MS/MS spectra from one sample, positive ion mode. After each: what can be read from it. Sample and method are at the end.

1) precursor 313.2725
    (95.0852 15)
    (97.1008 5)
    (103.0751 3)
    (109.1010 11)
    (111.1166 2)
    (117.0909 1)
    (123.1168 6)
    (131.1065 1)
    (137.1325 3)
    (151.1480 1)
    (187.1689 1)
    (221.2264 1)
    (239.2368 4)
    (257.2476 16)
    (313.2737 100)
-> Composition C19H37O3+; not identified further. (p = 1.00). RT = 23.1 min.
Peaks:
  m/z 95.0852 C7H11+
  m/z 97.1008 C7H13+
  m/z 103.0751 C5H11O2+
  m/z 109.1010 C8H13+
  m/z 111.1166 C8H15+
  m/z 117.0909 C6H13O2+
  m/z 123.1168 C9H15+
  m/z 131.1065 C7H15O2+
  m/z 137.1325 C10H17+
  m/z 151.1480 C11H19+
  m/z 187.1689 C11H23O2+
  m/z 221.2264 C16H29+ (loss of C3H8O3)
  m/z 239.2368 C16H31O+ (loss of C3H6O2)
  m/z 257.2476 C16H33O2+ (loss of C3H4O)
  m/z 313.2737 precursor

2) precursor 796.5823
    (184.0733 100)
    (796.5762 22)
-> Likely formula C45H82NO8P ([M+H]+, ion C45H83NO8P+). Class: Glycerophospholipids. (p = 0.97). RT = 19.5 min.
Peaks:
  m/z 184.0733 C5H15NO4P+
  m/z 796.5762 precursor

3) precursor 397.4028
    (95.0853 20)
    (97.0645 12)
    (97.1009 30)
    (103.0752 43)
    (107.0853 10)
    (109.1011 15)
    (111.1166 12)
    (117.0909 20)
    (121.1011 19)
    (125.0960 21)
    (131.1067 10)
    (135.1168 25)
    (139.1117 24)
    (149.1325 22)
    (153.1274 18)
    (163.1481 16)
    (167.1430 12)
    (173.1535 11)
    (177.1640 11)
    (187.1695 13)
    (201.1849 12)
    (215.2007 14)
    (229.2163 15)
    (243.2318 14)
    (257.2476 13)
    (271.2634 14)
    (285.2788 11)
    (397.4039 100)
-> Ion formula probably C26H53O2+. (p = 0.85). RT = 23.0 min.
Peaks:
  m/z 95.0853 C7H11+
  m/z 97.0645 C6H9O+
  m/z 97.1009 C7H13+
  m/z 103.0752 C5H11O2+
  m/z 107.0853 C8H11+
  m/z 109.1011 C8H13+
  m/z 111.1166 C8H15+
  m/z 117.0909 C6H13O2+
  m/z 121.1011 C9H13+
  m/z 125.0960 C8H13O+
  m/z 131.1067 C7H15O2+
  m/z 135.1168 C10H15+
  m/z 139.1117 C9H15O+
  m/z 149.1325 C11H17+
  m/z 153.1274 C10H17O+
  m/z 163.1481 C12H19+
  m/z 167.1430 C11H19O+
  m/z 173.1535 C10H21O2+
  m/z 177.1640 C13H21+
  m/z 187.1695 C11H23O2+
  m/z 201.1849 C12H25O2+
  m/z 215.2007 C13H27O2+
  m/z 229.2163 C14H29O2+
  m/z 243.2318 C15H31O2+
  m/z 257.2476 C16H33O2+
  m/z 271.2634 C17H35O2+
  m/z 285.2788 C18H37O2+
  m/z 397.4039 precursor

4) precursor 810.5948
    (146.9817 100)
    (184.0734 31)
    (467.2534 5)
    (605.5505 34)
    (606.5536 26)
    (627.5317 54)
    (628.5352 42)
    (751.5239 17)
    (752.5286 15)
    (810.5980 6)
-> Composition C44H86NNaO8P+; not identified further. (p = 0.94). RT = 21.9 min.
Peaks:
  m/z 146.9817 C2H5NaO4P+
  m/z 467.2534 C23H41NaO6P+
  m/z 751.5239 C41H77NaO8P+ (loss of C3H9N)
  m/z 810.5980 precursor

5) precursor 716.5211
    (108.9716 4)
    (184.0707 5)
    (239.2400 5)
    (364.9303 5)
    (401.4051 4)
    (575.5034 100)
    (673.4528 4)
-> [M+H]+ of PE 34:2, C39H74NO8P (rule-based lipid annotation). RT = 19.2 min.
Peaks:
  m/z 575.5034 C37H67O4+

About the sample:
Organism or sample type: Homo sapiens
Run details: method: LC-MS positive mode, Orbitrap Velos, CSH column; material: plasma; extract: modified Folch chloroform/methanol
Dataset: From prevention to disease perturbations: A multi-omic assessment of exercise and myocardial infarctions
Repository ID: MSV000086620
